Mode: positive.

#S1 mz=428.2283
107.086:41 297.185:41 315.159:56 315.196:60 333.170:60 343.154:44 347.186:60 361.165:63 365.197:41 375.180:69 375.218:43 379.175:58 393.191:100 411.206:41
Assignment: Likely formula C21H30O8 ([M+NH4]+, ion C21H34NO8+). Retention 462 s.
Assigned peaks: 393.191: C21H29O7+ (loss of H2O + NH3); 379.175: C20H27O7+ (loss of CH7NO); 375.180: C21H27O6+ (loss of 2 H2O + NH3); 365.197: C20H29O6+ (loss of CH5NO2); 361.165: C20H25O6+ (loss of CH9NO2); 347.186: C20H27O5+ (loss of CH7NO3); 343.154: C20H23O5+ (loss of CH11NO3); 333.170: C19H25O5+ (loss of C2H9NO3); 315.196: C20H27O3+; 315.159: C19H23O4+; 297.185: C20H25O2+; 107.086: C8H11+

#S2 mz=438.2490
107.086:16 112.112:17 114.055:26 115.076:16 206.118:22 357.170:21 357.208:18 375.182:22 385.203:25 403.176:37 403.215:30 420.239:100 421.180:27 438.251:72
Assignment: The ion is C23H36NO7+. Retention 462 s.
Assigned peaks: 438.251: C23H36NO7+ (precursor); 420.239: C23H34NO6+ (loss of H2O); 375.182: C21H27O6+ (loss of C2H9NO); 357.170: C21H25O5+ (loss of C2H11NO2); 206.118: C12H16NO2+; 115.076: C6H11O2+; 107.086: C8H11+

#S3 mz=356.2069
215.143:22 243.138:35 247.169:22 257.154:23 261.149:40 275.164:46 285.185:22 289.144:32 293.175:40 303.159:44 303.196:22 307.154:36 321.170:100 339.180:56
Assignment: Likely formula C18H26O6 ([M+NH4]+, ion C18H30NO6+). Retention 463 s.
Assigned peaks: 339.180: C18H27O6+ (loss of NH3); 321.170: C18H25O5+ (loss of H2O + NH3); 307.154: C17H23O5+ (loss of CH7NO); 303.159: C18H23O4+ (loss of 2 H2O + NH3); 293.175: C17H25O4+ (loss of CH5NO2); 289.144: C17H21O4+ (loss of CH9NO2); 275.164: C17H23O3+ (loss of CH7NO3); 261.149: C16H21O3+ (loss of C2H9NO3); 257.154: C17H21O2+ (loss of CH9NO4); 247.169: C16H23O2+; 243.138: C16H19O2+; 215.143: C15H19O+

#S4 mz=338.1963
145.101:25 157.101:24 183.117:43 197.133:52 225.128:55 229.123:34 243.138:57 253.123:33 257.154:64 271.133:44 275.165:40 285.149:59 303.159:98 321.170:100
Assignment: Likely formula C18H24O5 ([M+NH4]+, ion C18H28NO5+). Retention 463 s.
Assigned peaks: 321.170: C18H25O5+ (loss of NH3); 303.159: C18H23O4+ (loss of H2O + NH3); 285.149: C18H21O3+ (loss of 2 H2O + NH3); 275.165: C17H23O3+ (loss of CH5NO2); 271.133: C17H19O3+ (loss of CH9NO2); 257.154: C17H21O2+ (loss of CH7NO3); 253.123: C17H17O2+ (loss of CH11NO3); 243.138: C16H19O2+ (loss of C2H9NO3); 229.123: C15H17O2+; 225.128: C16H17O+; 197.133: C15H17+; 183.117: C14H15+; 157.101: C12H13+

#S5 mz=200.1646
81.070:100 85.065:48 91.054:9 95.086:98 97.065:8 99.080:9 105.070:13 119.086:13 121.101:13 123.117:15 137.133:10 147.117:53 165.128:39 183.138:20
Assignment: The ion is C11H22NO2+. Retention 466 s.
Assigned peaks: 183.138: C11H19O2+ (loss of NH3); 165.128: C11H17O+ (loss of H2O + NH3); 147.117: C11H15+ (loss of 2 H2O + NH3); 137.133: C10H17+ (loss of CH5NO2); 123.117: C9H15+ (loss of C2H7NO2); 121.101: C9H13+ (loss of C2H9NO2); 119.086: C9H11+ (loss of C2H11NO2); 105.070: C8H9+ (loss of C3H13NO2); 99.080: C6H11O+; 97.065: C6H9O+; 95.086: C7H11+; 91.054: C7H7+; 85.065: C5H9O+; 81.070: C6H9+

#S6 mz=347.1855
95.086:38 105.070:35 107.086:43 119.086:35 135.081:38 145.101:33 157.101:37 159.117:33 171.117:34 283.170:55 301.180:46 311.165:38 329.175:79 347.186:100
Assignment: The ion is C20H27O5+. Retention 466 s.
Assigned peaks: 347.186: C20H27O5+ (precursor); 329.175: C20H25O4+ (loss of H2O); 311.165: C20H23O3+ (loss of 2 H2O); 301.180: C19H25O3+ (loss of CH2O2); 283.170: C19H23O2+ (loss of CH2O2 + H2O); 171.117: C13H15+; 159.117: C12H15+; 157.101: C12H13+; 135.081: C9H11O+; 119.086: C9H11+; 107.086: C8H11+; 105.070: C8H9+; 95.086: C7H11+

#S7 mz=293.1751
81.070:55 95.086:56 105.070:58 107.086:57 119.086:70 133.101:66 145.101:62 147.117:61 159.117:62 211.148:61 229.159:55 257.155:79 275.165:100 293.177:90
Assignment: The ion is C17H25O4+. Retention 467 s.
Assigned peaks: 293.177: C17H25O4+ (precursor); 275.165: C17H23O3+ (loss of H2O); 229.159: C16H21O+ (loss of CH2O2 + H2O); 211.148: C16H19+ (loss of CH6O4); 159.117: C12H15+; 147.117: C11H15+; 133.101: C10H13+; 119.086: C9H11+; 107.086: C8H11+; 105.070: C8H9+; 95.086: C7H11+; 81.070: C6H9+

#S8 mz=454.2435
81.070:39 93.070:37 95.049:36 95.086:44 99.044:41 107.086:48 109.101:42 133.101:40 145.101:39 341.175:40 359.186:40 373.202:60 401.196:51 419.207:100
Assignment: Likely formula C23H32O8 ([M+NH4]+, ion C23H36NO8+). Retention 469 s.
Assigned peaks: 419.207: C23H31O7+ (loss of H2O + NH3); 401.196: C23H29O6+ (loss of 2 H2O + NH3); 373.202: C22H29O5+ (loss of CH7NO3); 359.186: C21H27O5+ (loss of C2H9NO3); 341.175: C21H25O4+; 133.101: C10H13+; 109.101: C8H13+; 107.086: C8H11+; 99.044: C5H7O2+; 95.086: C7H11+; 95.049: C6H7O+; 93.070: C7H9+; 81.070: C6H9+

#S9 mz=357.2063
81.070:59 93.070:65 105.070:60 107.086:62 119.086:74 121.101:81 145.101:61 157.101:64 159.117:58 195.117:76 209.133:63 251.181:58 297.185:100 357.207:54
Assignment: The ion is C22H29O4+. Retention 469 s.
Assigned peaks: 357.207: C22H29O4+ (precursor); 297.185: C20H25O2+ (loss of C2H4O2); 209.133: C16H17+; 195.117: C15H15+; 159.117: C12H15+; 157.101: C12H13+; 121.101: C9H13+; 119.086: C9H11+; 107.086: C8H11+; 105.070: C8H9+; 93.070: C7H9+; 81.070: C6H9+

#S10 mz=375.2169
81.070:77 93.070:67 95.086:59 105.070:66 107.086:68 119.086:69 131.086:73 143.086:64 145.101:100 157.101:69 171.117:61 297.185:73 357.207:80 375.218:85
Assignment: The ion is C22H31O5+. Retention 470 s.
Assigned peaks: 375.218: C22H31O5+ (precursor); 357.207: C22H29O4+ (loss of H2O); 297.185: C20H25O2+ (loss of C2H6O3); 171.117: C13H15+; 157.101: C12H13+; 143.086: C11H11+; 131.086: C10H11+; 119.086: C9H11+; 107.086: C8H11+; 105.070: C8H9+; 95.086: C7H11+; 93.070: C7H9+; 81.070: C6H9+

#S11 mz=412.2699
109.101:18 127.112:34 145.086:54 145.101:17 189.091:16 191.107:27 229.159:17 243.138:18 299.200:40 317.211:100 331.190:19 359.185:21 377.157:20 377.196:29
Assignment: Likely formula C22H34O6 ([M+NH4]+, ion C22H38NO6+). Retention 472 s.
Assigned peaks: 331.190: C20H27O4+ (loss of C2H11NO2); 317.211: C20H29O3+ (loss of C2H9NO3); 299.200: C20H27O2+; 191.107: C12H15O2+; 189.091: C12H13O2+; 127.112: C8H15O+; 109.101: C8H13+

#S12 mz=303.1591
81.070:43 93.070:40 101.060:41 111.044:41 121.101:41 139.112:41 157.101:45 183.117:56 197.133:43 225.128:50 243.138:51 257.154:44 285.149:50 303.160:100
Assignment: The ion is C18H23O4+. Retention 473 s.
Assigned peaks: 303.160: C18H23O4+ (precursor); 285.149: C18H21O3+ (loss of H2O); 257.154: C17H21O2+ (loss of CH2O2); 243.138: C16H19O2+ (loss of C2H4O2); 225.128: C16H17O+ (loss of C2H6O3); 197.133: C15H17+; 183.117: C14H15+; 157.101: C12H13+; 139.112: C9H15O+; 121.101: C9H13+; 111.044: C6H7O2+; 101.060: C5H9O2+; 93.070: C7H9+; 81.070: C6H9+

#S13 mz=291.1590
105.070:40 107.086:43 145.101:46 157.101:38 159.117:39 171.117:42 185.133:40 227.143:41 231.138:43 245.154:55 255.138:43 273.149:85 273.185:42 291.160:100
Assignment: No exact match. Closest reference: parthenolide, C=C1C(=O)OC2C1CCC(C)=CCCC1(C)OC21 ([M+H]+ 249.1485), shifted by +42.0106 (+C2H2O). Likely C17H22O4, observed as [M+H]+. The scaffold is a hypothesis. Retention 474 s.
Assigned peaks: 291.160: C17H23O4+ (precursor); 273.149: C17H21O3+ (loss of H2O); 255.138: C17H19O2+ (loss of 2 H2O); 245.154: C16H21O2+ (loss of CH2O2); 231.138: C15H19O2+ (loss of C2H4O2); 227.143: C16H19O+ (loss of CH2O2 + H2O); 185.133: C14H17+; 171.117: C13H15+; 159.117: C12H15+; 157.101: C12H13+; 107.086: C8H11+; 105.070: C8H9+

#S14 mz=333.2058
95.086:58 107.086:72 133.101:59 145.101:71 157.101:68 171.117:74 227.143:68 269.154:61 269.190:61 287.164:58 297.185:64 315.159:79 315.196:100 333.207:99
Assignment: The ion is C20H29O4+. Retention 475 s.
Assigned peaks: 333.207: C20H29O4+ (precursor); 315.196: C20H27O3+ (loss of H2O); 297.185: C20H25O2+ (loss of 2 H2O); 287.164: C18H23O3+ (loss of C2H6O); 269.190: C19H25O+ (loss of CH2O2 + H2O); 269.154: C18H21O2+ (loss of C2H8O2); 227.143: C16H19O+; 171.117: C13H15+; 157.101: C12H13+; 133.101: C10H13+; 107.086: C8H11+; 95.086: C7H11+

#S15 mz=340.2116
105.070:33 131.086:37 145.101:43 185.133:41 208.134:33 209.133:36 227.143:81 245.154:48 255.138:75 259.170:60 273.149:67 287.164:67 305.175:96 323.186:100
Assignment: The ion is C18H30NO5+. Retention 477 s.
Assigned peaks: 323.186: C18H27O5+ (loss of NH3); 305.175: C18H25O4+ (loss of H2O + NH3); 287.164: C18H23O3+ (loss of 2 H2O + NH3); 273.149: C17H21O3+ (loss of CH9NO2); 259.170: C17H23O2+ (loss of CH7NO3); 255.138: C17H19O2+ (loss of CH11NO3); 245.154: C16H21O2+ (loss of C2H9NO3); 227.143: C16H19O+; 209.133: C16H17+; 208.134: C12H18NO2+; 185.133: C14H17+; 131.086: C10H11+; 105.070: C8H9+

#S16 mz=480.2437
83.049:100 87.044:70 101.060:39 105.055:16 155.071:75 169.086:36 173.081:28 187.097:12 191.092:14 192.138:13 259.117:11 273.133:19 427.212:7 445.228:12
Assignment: Likely formula C21H34O11 ([M+NH4]+, ion C21H38NO11+). Retention 477 s.
Assigned peaks: 273.133: C13H21O6+; 192.138: C12H18NO+; 191.092: C8H15O5+; 187.097: C9H15O4+; 173.081: C8H13O4+; 169.086: C9H13O3+; 155.071: C8H11O3+; 105.055: C4H9O3+; 101.060: C5H9O2+; 87.044: C4H7O2+; 83.049: C5H7O+

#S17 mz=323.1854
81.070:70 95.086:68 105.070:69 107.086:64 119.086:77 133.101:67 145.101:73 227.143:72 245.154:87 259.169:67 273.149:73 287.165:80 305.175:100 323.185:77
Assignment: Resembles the [M+H]+ spectrum of Verrucarol (CC1=CC2OC3CC(O)C(C)(C2(CO)CC1)C31CO1, m/z 267.1591); the precursor differs by +C3H4O. Ion C18H27O5+, neutral C18H26O5. Treat the relationship as a lead only. Possibly an in-source product of S15. Retention 478 s.
Assigned peaks: 323.185: C18H27O5+ (precursor); 305.175: C18H25O4+ (loss of H2O); 287.165: C18H23O3+ (loss of 2 H2O); 259.169: C17H23O2+ (loss of CH2O2 + H2O); 245.154: C16H21O2+ (loss of C2H6O3); 227.143: C16H19O+ (loss of C2H8O4); 133.101: C10H13+; 119.086: C9H11+; 107.086: C8H11+; 105.070: C8H9+; 95.086: C7H11+; 81.070: C6H9+

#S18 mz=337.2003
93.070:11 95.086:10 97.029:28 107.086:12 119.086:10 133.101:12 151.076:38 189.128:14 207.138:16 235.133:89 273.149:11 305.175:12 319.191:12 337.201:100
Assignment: The ion is C19H29O5+. Retention 479 s.
Assigned peaks: 337.201: C19H29O5+ (precursor); 319.191: C19H27O4+ (loss of H2O); 305.175: C18H25O4+ (loss of CH4O); 273.149: C17H21O3+ (loss of C2H8O2); 235.133: C14H19O3+; 207.138: C13H19O2+; 189.128: C13H17O+; 151.076: C9H11O2+; 133.101: C10H13+; 119.086: C9H11+; 107.086: C8H11+; 97.029: C5H5O2+; 95.086: C7H11+; 93.070: C7H9+

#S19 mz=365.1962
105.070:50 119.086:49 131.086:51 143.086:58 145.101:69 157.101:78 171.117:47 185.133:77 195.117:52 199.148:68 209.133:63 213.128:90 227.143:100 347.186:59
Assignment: The ion is C20H29O6+. Retention 481 s.
Assigned peaks: 347.186: C20H27O5+ (loss of H2O); 227.143: C16H19O+; 213.128: C15H17O+; 199.148: C15H19+; 195.117: C15H15+; 185.133: C14H17+; 171.117: C13H15+; 157.101: C12H13+; 143.086: C11H11+; 131.086: C10H11+; 119.086: C9H11+; 105.070: C8H9+

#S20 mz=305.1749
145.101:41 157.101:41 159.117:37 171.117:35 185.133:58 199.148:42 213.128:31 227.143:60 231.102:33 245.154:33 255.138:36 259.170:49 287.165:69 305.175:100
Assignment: Level 3: related to the [M+H]+ ion of Damsin, C=C1C(=O)OC2C1CCC(C)C1CCC(=O)C12C, with +C3H4O (+56.0262 Da). So [M+H]+ of C18H24O4. Treat the relationship as a lead only. Co-elutes with S17, which gives this ion as a fragment: possibly formed in the source. Retention 482 s.
Assigned peaks: 305.175: C18H25O4+ (precursor); 287.165: C18H23O3+ (loss of H2O); 259.170: C17H23O2+ (loss of CH2O2); 245.154: C16H21O2+ (loss of C2H4O2); 231.102: C14H15O3+ (loss of C4H10O); 227.143: C16H19O+ (loss of C2H6O3); 213.128: C15H17O+ (loss of C3H8O3); 185.133: C14H17+; 171.117: C13H15+; 159.117: C12H15+; 157.101: C12H13+

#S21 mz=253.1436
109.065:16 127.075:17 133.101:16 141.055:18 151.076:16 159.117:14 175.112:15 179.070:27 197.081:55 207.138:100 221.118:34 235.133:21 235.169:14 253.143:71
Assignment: Likely formula C14H20O4 ([M+H]+, ion C14H21O4+). Retention 483 s.
Assigned peaks: 253.143: C14H21O4+ (precursor); 235.133: C14H19O3+ (loss of H2O); 221.118: C13H17O3+ (loss of CH4O); 207.138: C13H19O2+ (loss of CH2O2); 197.081: C10H13O4+ (loss of C4H8); 179.070: C10H11O3+ (loss of C4H10O); 175.112: C12H15O+ (loss of C2H6O3); 159.117: C12H15+ (loss of C2H6O4); 151.076: C9H11O2+; 141.055: C7H9O3+; 133.101: C10H13+; 127.075: C7H11O2+; 109.065: C7H9O+

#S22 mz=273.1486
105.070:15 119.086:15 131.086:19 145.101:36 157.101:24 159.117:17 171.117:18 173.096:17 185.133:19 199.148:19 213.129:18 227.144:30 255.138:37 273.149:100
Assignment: The ion is C17H21O3+. Retention 483 s.
Assigned peaks: 273.149: C17H21O3+ (precursor); 255.138: C17H19O2+ (loss of H2O); 227.144: C16H19O+ (loss of CH2O2); 199.148: C15H19+ (loss of C2H2O3); 185.133: C14H17+ (loss of C3H4O3); 173.096: C12H13O+; 171.117: C13H15+; 159.117: C12H15+; 157.101: C12H13+; 131.086: C10H11+; 119.086: C9H11+; 105.070: C8H9+

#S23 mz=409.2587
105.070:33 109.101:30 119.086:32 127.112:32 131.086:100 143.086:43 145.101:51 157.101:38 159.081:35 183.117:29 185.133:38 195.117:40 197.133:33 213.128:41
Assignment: Likely formula C23H36O6 ([M+H]+, ion C23H37O6+). Retention 483 s.
Assigned peaks: 213.128: C15H17O+; 197.133: C15H17+; 195.117: C15H15+; 185.133: C14H17+; 183.117: C14H15+; 159.081: C11H11O+; 157.101: C12H13+; 143.086: C11H11+; 131.086: C10H11+; 127.112: C8H15O+; 119.086: C9H11+; 109.101: C8H13+; 105.070: C8H9+

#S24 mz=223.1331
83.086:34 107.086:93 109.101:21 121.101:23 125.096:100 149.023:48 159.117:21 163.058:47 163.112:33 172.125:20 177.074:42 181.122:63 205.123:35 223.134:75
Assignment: The ion is C13H19O3+. Retention 483 s.
Assigned peaks: 223.134: C13H19O3+ (precursor); 205.123: C13H17O2+ (loss of H2O); 181.122: C11H17O2+ (loss of C2H2O); 163.112: C11H15O+ (loss of C2H4O2); 159.117: C12H15+ (loss of CH2O2 + H2O); 125.096: C8H13O+ (loss of C5H6O2); 121.101: C9H13+; 109.101: C8H13+; 107.086: C8H11+; 83.086: C6H11+

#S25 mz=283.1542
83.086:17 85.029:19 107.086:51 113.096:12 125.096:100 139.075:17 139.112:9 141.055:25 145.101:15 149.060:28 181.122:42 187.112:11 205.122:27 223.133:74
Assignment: The ion is C15H23O5+. Retention 484 s.
Assigned peaks: 223.133: C13H19O3+ (loss of C2H4O2); 205.122: C13H17O2+ (loss of C2H6O3); 187.112: C13H15O+ (loss of C2H8O4); 181.122: C11H17O2+; 149.060: C9H9O2+; 141.055: C7H9O3+; 139.112: C9H15O+; 139.075: C8H11O2+; 125.096: C8H13O+; 113.096: C7H13O+; 107.086: C8H11+; 85.029: C4H5O2+; 83.086: C6H11+

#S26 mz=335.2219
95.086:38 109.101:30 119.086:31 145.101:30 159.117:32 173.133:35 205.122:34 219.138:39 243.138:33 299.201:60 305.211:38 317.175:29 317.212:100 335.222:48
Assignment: The ion is C20H31O4+. Retention 485 s.
Assigned peaks: 335.222: C20H31O4+ (precursor); 317.212: C20H29O3+ (loss of H2O); 305.211: C19H29O3+ (loss of CH2O); 299.201: C20H27O2+ (loss of 2 H2O); 219.138: C14H19O2+; 205.122: C13H17O2+; 173.133: C13H17+; 159.117: C12H15+; 119.086: C9H11+; 109.101: C8H13+; 95.086: C7H11+

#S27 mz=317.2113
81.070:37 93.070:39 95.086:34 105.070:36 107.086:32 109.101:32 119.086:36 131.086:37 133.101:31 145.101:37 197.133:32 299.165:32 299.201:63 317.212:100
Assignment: The ion is C20H29O3+. May be an in-source fragment of S26. Retention 485 s.
Assigned peaks: 317.212: C20H29O3+ (precursor); 299.201: C20H27O2+ (loss of H2O); 197.133: C15H17+; 133.101: C10H13+; 131.086: C10H11+; 119.086: C9H11+; 109.101: C8H13+; 107.086: C8H11+; 105.070: C8H9+; 95.086: C7H11+; 93.070: C7H9+; 81.070: C6H9+

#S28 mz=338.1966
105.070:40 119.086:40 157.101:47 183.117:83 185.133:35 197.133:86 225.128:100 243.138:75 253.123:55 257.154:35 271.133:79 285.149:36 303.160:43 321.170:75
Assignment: Likely formula C18H24O5 ([M+NH4]+, ion C18H28NO5+). Retention 487 s.
Assigned peaks: 321.170: C18H25O5+ (loss of NH3); 303.160: C18H23O4+ (loss of H2O + NH3); 285.149: C18H21O3+ (loss of 2 H2O + NH3); 271.133: C17H19O3+ (loss of CH9NO2); 257.154: C17H21O2+ (loss of CH7NO3); 253.123: C17H17O2+ (loss of CH11NO3); 243.138: C16H19O2+ (loss of C2H9NO3); 225.128: C16H17O+; 197.133: C15H17+; 185.133: C14H17+; 183.117: C14H15+; 157.101: C12H13+; 119.086: C9H11+; 105.070: C8H9+

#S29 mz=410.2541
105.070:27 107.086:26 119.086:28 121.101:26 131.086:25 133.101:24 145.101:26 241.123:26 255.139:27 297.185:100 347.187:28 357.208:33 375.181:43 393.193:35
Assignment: Likely formula C22H32O6 ([M+NH4]+, ion C22H36NO6+). Retention 489 s.
Assigned peaks: 347.187: C20H27O5+ (loss of C2H9NO); 297.185: C20H25O2+; 133.101: C10H13+; 131.086: C10H11+; 121.101: C9H13+; 119.086: C9H11+; 107.086: C8H11+; 105.070: C8H9+

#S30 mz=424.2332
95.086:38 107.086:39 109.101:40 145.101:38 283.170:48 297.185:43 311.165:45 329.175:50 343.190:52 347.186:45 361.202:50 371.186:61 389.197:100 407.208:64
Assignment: Likely formula C22H30O7 ([M+NH4]+, ion C22H34NO7+). Retention 489 s.
Assigned peaks: 407.208: C22H31O7+ (loss of NH3); 389.197: C22H29O6+ (loss of H2O + NH3); 371.186: C22H27O5+ (loss of 2 H2O + NH3); 361.202: C21H29O5+ (loss of CH5NO2); 347.186: C20H27O5+ (loss of C2H7NO2); 343.190: C21H27O4+ (loss of CH7NO3); 329.175: C20H25O4+ (loss of C2H9NO3); 311.165: C20H23O3+; 297.185: C20H25O2+; 283.170: C19H23O2+; 109.101: C8H13+; 107.086: C8H11+; 95.086: C7H11+

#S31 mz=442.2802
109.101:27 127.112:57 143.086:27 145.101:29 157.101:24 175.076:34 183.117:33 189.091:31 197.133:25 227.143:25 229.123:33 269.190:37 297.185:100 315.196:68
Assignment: Likely formula C23H36O7 ([M+NH4]+, ion C23H40NO7+). Retention 493 s.
Assigned peaks: 315.196: C20H27O3+; 297.185: C20H25O2+; 229.123: C15H17O2+; 227.143: C16H19O+; 197.133: C15H17+; 189.091: C12H13O2+; 183.117: C14H15+; 175.076: C11H11O2+; 157.101: C12H13+; 143.086: C11H11+; 127.112: C8H15O+; 109.101: C8H13+

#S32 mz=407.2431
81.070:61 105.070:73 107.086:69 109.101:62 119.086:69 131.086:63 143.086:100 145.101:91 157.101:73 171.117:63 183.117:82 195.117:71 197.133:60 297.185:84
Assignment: Likely formula C23H34O6 ([M+H]+, ion C23H35O6+). Retention 493 s.
Assigned peaks: 297.185: C20H25O2+; 197.133: C15H17+; 195.117: C15H15+; 183.117: C14H15+; 171.117: C13H15+; 157.101: C12H13+; 143.086: C11H11+; 131.086: C10H11+; 119.086: C9H11+; 109.101: C8H13+; 107.086: C8H11+; 105.070: C8H9+; 81.070: C6H9+

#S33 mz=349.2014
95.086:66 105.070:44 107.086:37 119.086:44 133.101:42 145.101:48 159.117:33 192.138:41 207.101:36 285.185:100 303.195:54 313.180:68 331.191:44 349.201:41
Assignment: The ion is C20H29O5+. Retention 494 s.
Assigned peaks: 349.201: C20H29O5+ (precursor); 331.191: C20H27O4+ (loss of H2O); 313.180: C20H25O3+ (loss of 2 H2O); 303.195: C19H27O3+ (loss of CH2O2); 285.185: C19H25O2+ (loss of CH2O2 + H2O); 207.101: C12H15O3+; 159.117: C12H15+; 133.101: C10H13+; 119.086: C9H11+; 107.086: C8H11+; 105.070: C8H9+; 95.086: C7H11+

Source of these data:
Source given for the study: environmental samples
Mass spectrometer: Q Exactive
Study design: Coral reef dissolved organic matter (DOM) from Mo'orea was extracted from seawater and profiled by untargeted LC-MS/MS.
Setting: coral reef, Mo'orea
Method: Q Exactive LC-MS/MS, PPL extract
Material: seawater DOM (PPL extract)
Title: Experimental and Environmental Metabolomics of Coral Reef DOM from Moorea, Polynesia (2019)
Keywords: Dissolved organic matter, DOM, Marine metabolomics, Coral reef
